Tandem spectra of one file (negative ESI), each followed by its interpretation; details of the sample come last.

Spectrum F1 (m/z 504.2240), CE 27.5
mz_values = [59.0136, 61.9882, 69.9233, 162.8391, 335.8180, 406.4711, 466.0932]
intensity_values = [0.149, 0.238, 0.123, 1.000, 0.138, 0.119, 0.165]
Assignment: No annotation.

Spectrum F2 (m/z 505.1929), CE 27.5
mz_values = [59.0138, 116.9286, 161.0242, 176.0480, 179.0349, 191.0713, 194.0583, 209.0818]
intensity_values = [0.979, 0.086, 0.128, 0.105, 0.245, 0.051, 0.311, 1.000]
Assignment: Ion formula C22H33O13-; adduct and structure open. Estimated probability 0.93.
Peak assignments: 59.0138 C2H3O2-; 161.0242 C9H5O3-; 176.0480 C10H8O3-•; 179.0349 C9H7O4-; 191.0713 C11H11O3-; 194.0583 C10H10O4-•; 209.0818 C11H13O4-

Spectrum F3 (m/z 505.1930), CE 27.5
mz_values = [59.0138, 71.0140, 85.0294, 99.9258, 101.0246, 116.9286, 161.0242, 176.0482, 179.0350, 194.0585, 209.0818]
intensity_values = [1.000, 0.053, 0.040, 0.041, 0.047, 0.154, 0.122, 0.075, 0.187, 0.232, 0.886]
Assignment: Ion formula C22H33O13-; adduct and structure open. Estimated probability 0.93.
Peak assignments: 59.0138 C2H3O2-; 71.0140 C3H3O2-; 85.0294 C4H5O2-; 101.0246 C4H5O3-; 161.0242 C9H5O3-; 179.0350 C9H7O4-; 194.0585 C10H10O4-•; 209.0818 C11H13O4-

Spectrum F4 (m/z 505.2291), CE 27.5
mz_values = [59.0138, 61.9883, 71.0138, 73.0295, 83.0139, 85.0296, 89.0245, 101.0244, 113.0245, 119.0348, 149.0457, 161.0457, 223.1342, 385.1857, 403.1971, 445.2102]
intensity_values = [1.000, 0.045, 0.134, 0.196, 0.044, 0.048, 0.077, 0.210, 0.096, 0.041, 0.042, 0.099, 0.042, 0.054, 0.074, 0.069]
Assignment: Ion formula C23H37O12-; adduct and structure open. Estimated probability 0.99.
Peak assignments: 59.0138 C2H3O2-; 71.0138 C3H3O2-; 73.0295 C3H5O2-; 83.0139 C4H3O2-; 85.0296 C4H5O2-; 89.0245 C3H5O3-; 101.0244 C4H5O3-; 113.0245 C5H5O3-; 119.0348 C4H7O4-; 149.0457 C5H9O5-; 161.0457 C6H9O5-; 223.1342 C13H19O3-; 403.1971 C19H31O9- (loss of C4H6O3)

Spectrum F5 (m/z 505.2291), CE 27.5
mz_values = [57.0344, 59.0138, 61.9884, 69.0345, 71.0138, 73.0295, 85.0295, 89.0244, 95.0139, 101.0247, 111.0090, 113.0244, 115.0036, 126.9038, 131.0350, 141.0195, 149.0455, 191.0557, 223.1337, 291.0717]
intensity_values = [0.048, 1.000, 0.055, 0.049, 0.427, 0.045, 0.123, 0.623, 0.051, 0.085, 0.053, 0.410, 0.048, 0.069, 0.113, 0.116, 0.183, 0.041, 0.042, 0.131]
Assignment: Ion formula C23H37O12-; adduct and structure open. Estimated probability 1.00.
Peak assignments: 57.0344 C3H5O-; 59.0138 C2H3O2-; 69.0345 C4H5O-; 71.0138 C3H3O2-; 73.0295 C3H5O2-; 85.0295 C4H5O2-; 89.0244 C3H5O3-; 95.0139 C5H3O2-; 101.0247 C4H5O3-; 111.0090 C5H3O3-; 113.0244 C5H5O3-; 115.0036 C4H3O4-; 131.0350 C5H7O4-; 141.0195 C6H5O4-; 149.0455 C5H9O5-; 191.0557 C7H11O6-; 223.1337 C13H19O3-; 291.0717 C11H15O9-

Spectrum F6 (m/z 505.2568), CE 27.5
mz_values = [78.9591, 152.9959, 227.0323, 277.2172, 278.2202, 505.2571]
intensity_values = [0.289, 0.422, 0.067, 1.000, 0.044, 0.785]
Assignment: LPG 18:3, C24H43O9P, [M-H]-; lysophosphatidylglycerol by its class-specific fragments. Double-bond position and branching are not determined.
Peak assignments: 78.9591 O3P-; 152.9959 C3H6O5P-; 227.0323 C6H12O7P-; 277.2172 C18H29O2-; 505.2571 precursor

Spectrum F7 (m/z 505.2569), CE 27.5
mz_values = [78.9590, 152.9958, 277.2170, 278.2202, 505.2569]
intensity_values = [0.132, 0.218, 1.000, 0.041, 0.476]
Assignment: Lipid: LPG 18:3 (C24H43O9P, [M-H]-).
Peak assignments: 78.9590 O3P-; 152.9958 C3H6O5P-; 277.2170 C18H29O2-; 505.2569 precursor

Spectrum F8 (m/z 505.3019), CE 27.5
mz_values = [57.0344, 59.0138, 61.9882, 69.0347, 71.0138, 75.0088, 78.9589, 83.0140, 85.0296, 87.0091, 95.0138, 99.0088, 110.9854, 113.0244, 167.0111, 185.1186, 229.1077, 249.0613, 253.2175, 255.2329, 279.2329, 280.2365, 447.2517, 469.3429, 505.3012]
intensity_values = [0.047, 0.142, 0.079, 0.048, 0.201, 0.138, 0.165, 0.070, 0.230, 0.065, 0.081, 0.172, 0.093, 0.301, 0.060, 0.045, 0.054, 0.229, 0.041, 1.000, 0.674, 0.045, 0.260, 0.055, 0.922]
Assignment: Ion formula C25H45O10-; adduct and structure open. Estimated probability 0.99.
Peak assignments: 57.0344 C3H5O-; 59.0138 C2H3O2-; 69.0347 C4H5O-; 71.0138 C3H3O2-; 75.0088 C2H3O3-; 83.0140 C4H3O2-; 85.0296 C4H5O2-; 87.0091 C3H3O3-; 95.0138 C5H3O2-; 99.0088 C4H3O3-; 113.0244 C5H5O3-; 185.1186 C10H17O3-; 229.1077 C11H17O5-; 249.0613 C9H13O8-; 253.2175 C16H29O2-; 255.2329 C16H31O2-; 279.2329 C18H31O2-; 505.3012 precursor

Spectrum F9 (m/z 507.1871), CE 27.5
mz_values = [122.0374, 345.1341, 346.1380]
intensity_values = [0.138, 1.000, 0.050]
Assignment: Likely formula C25H32O11 ([M-H]-, ion C25H31O11-). Estimated probability 0.98.
Peak assignments: 122.0374 C7H6O2-•; 345.1341 C19H21O6- (loss of C6H10O5)

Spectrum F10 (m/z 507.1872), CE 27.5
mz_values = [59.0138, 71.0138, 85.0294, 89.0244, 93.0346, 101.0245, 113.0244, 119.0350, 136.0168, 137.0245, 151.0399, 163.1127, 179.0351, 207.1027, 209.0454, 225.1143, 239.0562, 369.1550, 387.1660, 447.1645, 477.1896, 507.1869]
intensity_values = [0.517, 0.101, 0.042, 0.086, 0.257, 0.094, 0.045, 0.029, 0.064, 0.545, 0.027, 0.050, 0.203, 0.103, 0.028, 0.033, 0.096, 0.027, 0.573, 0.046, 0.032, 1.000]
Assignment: Likely formula C25H32O11 ([M-H]-, ion C25H31O11-). Likely class: Fatty Acyls. Estimated probability 1.00.
Chance of each structure for C25H32O11 [M-H]-: O=C(O)CC1CCC(=O)C1CC=CCCOC1OC(COC(=O)c2ccc(O)cc2)C(O)C(O)C1O (in silico), p=12%; something else, p=88%
Peak assignments: 59.0138 C2H3O2-; 71.0138 C3H3O2-; 85.0294 C4H5O2-; 89.0244 C3H5O3-; 93.0346 C6H5O-; 101.0245 C4H5O3-; 113.0244 C5H5O3-; 119.0350 C4H7O4-; 136.0168 C7H4O3-•; 137.0245 C7H5O3-; 151.0399 C8H7O3-; 163.1127 C11H15O-; 179.0351 C9H7O4-; 207.1027 C12H15O3-; 209.0454 C10H9O5-; 225.1143 C12H17O4-; 239.0562 C11H11O6-; 369.1550 C18H25O8- (loss of C7H6O3); 387.1660 C18H27O9- (loss of C7H4O2); 507.1869 precursor

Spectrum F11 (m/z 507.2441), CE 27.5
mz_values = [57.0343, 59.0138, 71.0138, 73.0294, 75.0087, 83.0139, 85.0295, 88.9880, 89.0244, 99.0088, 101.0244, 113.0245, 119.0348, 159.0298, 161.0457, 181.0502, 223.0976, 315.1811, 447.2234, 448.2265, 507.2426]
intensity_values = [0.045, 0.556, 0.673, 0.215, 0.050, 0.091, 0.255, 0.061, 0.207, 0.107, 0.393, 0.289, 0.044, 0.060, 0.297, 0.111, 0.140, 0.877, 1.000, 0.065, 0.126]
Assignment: Likely formula C21H36O10 ([M+CH3COO]-, ion C23H39O12-). Likely class: Prenol lipids. Estimated probability 0.94.
Peak assignments: 57.0343 C3H5O-; 59.0138 C2H3O2-; 71.0138 C3H3O2-; 73.0294 C3H5O2-; 75.0087 C2H3O3-; 83.0139 C4H3O2-; 85.0295 C4H5O2-; 88.9880 C2HO4-; 89.0244 C3H5O3-; 99.0088 C4H3O3-; 101.0244 C4H5O3-; 113.0245 C5H5O3-; 119.0348 C4H7O4-; 159.0298 C6H7O5-; 161.0457 C6H9O5-; 181.0502 C9H9O4-; 223.0976 C12H15O4-; 315.1811 C16H27O6- (loss of C7H12O6); 447.2234 C21H35O10- (loss of C2H4O2); 507.2426 precursor

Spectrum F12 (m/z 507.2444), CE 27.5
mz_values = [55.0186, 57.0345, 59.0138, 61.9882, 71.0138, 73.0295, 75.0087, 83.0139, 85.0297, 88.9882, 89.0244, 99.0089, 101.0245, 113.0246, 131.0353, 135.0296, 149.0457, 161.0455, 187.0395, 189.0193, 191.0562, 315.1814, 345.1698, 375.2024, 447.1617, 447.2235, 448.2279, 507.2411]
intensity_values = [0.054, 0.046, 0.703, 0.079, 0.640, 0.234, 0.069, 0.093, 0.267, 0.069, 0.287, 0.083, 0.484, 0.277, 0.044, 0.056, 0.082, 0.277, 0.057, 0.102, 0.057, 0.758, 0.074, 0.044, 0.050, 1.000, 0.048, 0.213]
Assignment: Likely formula C21H36O10 ([M+CH3COO]-, ion C23H39O12-). Estimated probability 0.94.
Peak assignments: 55.0186 C3H3O-; 57.0345 C3H5O-; 59.0138 C2H3O2-; 71.0138 C3H3O2-; 73.0295 C3H5O2-; 75.0087 C2H3O3-; 83.0139 C4H3O2-; 85.0297 C4H5O2-; 88.9882 C2HO4-; 89.0244 C3H5O3-; 99.0089 C4H3O3-; 101.0245 C4H5O3-; 113.0246 C5H5O3-; 131.0353 C5H7O4-; 135.0296 C4H7O5-; 149.0457 C5H9O5-; 161.0455 C6H9O5-; 187.0395 C11H7O3-; 191.0562 C7H11O6-; 315.1814 C16H27O6- (loss of C7H12O6); 375.2024 C18H31O8- (loss of C5H8O4); 447.2235 C21H35O10- (loss of C2H4O2); 507.2411 precursor

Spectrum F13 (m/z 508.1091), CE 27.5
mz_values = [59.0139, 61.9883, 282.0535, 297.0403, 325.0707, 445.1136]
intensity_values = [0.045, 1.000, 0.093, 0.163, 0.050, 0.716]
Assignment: No annotation.

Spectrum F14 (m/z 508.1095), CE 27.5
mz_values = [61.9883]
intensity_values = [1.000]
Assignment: Formula only (level 4): ion C22H22NO13-; adduct uncertain.

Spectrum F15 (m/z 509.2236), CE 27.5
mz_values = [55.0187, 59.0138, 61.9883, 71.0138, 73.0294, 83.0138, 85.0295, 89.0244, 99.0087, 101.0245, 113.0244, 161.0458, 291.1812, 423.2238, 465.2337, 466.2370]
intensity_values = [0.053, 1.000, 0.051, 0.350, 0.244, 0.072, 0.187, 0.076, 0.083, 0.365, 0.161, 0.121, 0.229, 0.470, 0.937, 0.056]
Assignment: Likely formula C22H38O13 ([M-H]-, ion C22H37O13-). Estimated probability 0.87.
Peak assignments: 55.0187 C3H3O-; 59.0138 C2H3O2-; 71.0138 C3H3O2-; 73.0294 C3H5O2-; 83.0138 C4H3O2-; 85.0295 C4H5O2-; 89.0244 C3H5O3-; 99.0087 C4H3O3-; 101.0245 C4H5O3-; 113.0244 C5H5O3-; 161.0458 C6H9O5-; 291.1812 C14H27O6-; 423.2238 C19H35O10- (loss of C3H2O3); 465.2337 C21H37O11- (loss of CO2)

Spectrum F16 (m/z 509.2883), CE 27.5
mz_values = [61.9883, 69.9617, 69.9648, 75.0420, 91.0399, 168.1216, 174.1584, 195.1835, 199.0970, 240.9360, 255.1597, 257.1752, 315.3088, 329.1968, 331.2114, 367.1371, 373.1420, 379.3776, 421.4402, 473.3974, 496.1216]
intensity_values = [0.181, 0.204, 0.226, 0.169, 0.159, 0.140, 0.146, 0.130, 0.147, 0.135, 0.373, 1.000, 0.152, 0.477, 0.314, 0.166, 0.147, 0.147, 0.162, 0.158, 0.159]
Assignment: Not annotated.

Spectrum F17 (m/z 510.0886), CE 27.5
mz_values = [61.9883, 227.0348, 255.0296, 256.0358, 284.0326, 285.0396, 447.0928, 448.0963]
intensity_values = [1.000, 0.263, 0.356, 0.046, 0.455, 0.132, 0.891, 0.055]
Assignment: Unknown.

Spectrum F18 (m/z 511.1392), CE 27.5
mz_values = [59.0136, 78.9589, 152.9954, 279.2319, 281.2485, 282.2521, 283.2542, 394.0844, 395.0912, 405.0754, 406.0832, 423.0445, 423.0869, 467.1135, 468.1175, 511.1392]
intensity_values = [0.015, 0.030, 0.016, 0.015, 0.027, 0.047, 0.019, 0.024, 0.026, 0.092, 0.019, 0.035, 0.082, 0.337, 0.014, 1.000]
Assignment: Unassigned.

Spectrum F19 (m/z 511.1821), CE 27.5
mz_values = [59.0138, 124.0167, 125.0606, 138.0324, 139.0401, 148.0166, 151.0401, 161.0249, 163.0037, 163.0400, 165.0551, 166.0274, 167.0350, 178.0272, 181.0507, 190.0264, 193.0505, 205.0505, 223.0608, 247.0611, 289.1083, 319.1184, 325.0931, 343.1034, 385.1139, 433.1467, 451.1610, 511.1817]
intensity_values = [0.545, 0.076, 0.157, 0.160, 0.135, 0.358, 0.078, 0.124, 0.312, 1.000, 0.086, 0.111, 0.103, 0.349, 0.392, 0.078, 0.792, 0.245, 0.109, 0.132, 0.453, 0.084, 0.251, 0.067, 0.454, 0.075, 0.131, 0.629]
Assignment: Ion formula C24H31O12-; adduct and structure open. Estimated probability 0.99.
Peak assignments: 59.0138 C2H3O2-; 125.0606 C7H9O2-; 138.0324 C7H6O3-•; 139.0401 C7H7O3-; 151.0401 C8H7O3-; 161.0249 C9H5O3-; 163.0400 C9H7O3-; 165.0551 C9H9O3-; 166.0274 C8H6O4-•; 167.0350 C8H7O4-; 178.0272 C9H6O4-•; 181.0507 C9H9O4-; 193.0505 C10H9O4-; 205.0505 C11H9O4-; 223.0608 C11H11O5-; 247.0611 C13H11O5-; 289.1083 C16H17O5-; 319.1184 C17H19O6- (loss of C7H12O6); 325.0931 C15H17O8- (loss of C9H14O4); 343.1034 C15H19O9- (loss of C9H12O3); 385.1139 C17H21O10- (loss of C7H10O2); 451.1610 C22H27O10- (loss of C2H4O2); 511.1817 precursor

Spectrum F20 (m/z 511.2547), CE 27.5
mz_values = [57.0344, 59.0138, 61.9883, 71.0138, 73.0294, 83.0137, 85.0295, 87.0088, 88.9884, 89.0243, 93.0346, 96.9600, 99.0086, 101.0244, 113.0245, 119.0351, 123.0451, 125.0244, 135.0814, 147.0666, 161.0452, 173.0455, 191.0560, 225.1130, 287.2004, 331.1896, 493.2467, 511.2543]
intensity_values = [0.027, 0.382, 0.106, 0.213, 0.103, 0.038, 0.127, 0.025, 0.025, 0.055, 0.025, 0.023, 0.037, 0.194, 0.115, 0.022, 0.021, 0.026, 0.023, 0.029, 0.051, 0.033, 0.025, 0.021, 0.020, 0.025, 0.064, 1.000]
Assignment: Ion formula C26H39O10-; adduct and structure open. Estimated probability 0.99.
Peak assignments: 57.0344 C3H5O-; 59.0138 C2H3O2-; 71.0138 C3H3O2-; 73.0294 C3H5O2-; 83.0137 C4H3O2-; 85.0295 C4H5O2-; 87.0088 C3H3O3-; 88.9884 C2HO4-; 89.0243 C3H5O3-; 93.0346 C6H5O-; 99.0086 C4H3O3-; 101.0244 C4H5O3-; 113.0245 C5H5O3-; 119.0351 C4H7O4-; 123.0451 C7H7O2-; 125.0244 C6H5O3-; 135.0814 C9H11O-; 147.0666 C6H11O4-; 161.0452 C6H9O5-; 173.0455 C7H9O5-; 191.0560 C7H11O6-; 225.1130 C12H17O4-; 511.2543 precursor

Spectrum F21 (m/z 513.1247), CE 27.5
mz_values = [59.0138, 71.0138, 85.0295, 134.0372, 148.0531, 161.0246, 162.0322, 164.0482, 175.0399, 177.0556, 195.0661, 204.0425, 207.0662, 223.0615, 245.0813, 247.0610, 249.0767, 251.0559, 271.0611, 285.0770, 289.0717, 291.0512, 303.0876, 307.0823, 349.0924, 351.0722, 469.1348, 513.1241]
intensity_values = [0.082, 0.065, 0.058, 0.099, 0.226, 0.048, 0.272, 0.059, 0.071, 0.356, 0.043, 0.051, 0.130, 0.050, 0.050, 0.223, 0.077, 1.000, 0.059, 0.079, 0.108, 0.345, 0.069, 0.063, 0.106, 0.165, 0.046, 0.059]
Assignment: Likely formula C22H26O14 ([M-H]-, ion C22H25O14-). Estimated probability 0.98.
Peak assignments: 59.0138 C2H3O2-; 71.0138 C3H3O2-; 85.0295 C4H5O2-; 148.0531 C9H8O2-•; 161.0246 C9H5O3-; 162.0322 C9H6O3-•; 175.0399 C10H7O3-; 177.0556 C10H9O3-; 195.0661 C10H11O4-; 207.0662 C11H11O4-; 223.0615 C11H11O5-; 245.0813 C14H13O4-; 247.0610 C13H11O5-; 249.0767 C13H13O5-; 251.0559 C12H11O6-; 271.0611 C15H11O5-; 285.0770 C16H13O5-; 289.0717 C15H13O6-; 291.0512 C14H11O7-; 303.0876 C16H15O6-; 307.0823 C15H15O7-; 349.0924 C17H17O8- (loss of C5H8O6); 351.0722 C16H15O9- (loss of C6H10O5); 469.1348 C21H25O12- (loss of CO2); 513.1241 precursor

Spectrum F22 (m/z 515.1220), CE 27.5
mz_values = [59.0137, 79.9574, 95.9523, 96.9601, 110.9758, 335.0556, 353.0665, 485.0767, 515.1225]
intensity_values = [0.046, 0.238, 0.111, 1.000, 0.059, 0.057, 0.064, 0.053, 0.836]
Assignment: Likely formula C22H28O12S ([M-H]-, ion C22H27O12S-). Estimated probability 0.97.
Peak assignments: 59.0137 C2H3O2-; 96.9601 HO4S-; 110.9758 CH3O4S-; 335.0556 C19H11O6- (loss of C3H16O6S); 353.0665 C19H13O7- (loss of C3H14O5S); 485.0767 C20H21O12S- (loss of C2H6); 515.1225 precursor

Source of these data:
Study organism: Rostellularia procumbens
Acquired on: Q Exactive
Dataset: Reference metabolome of Rostellularia procumbens, several tissues, redundant spectra removed
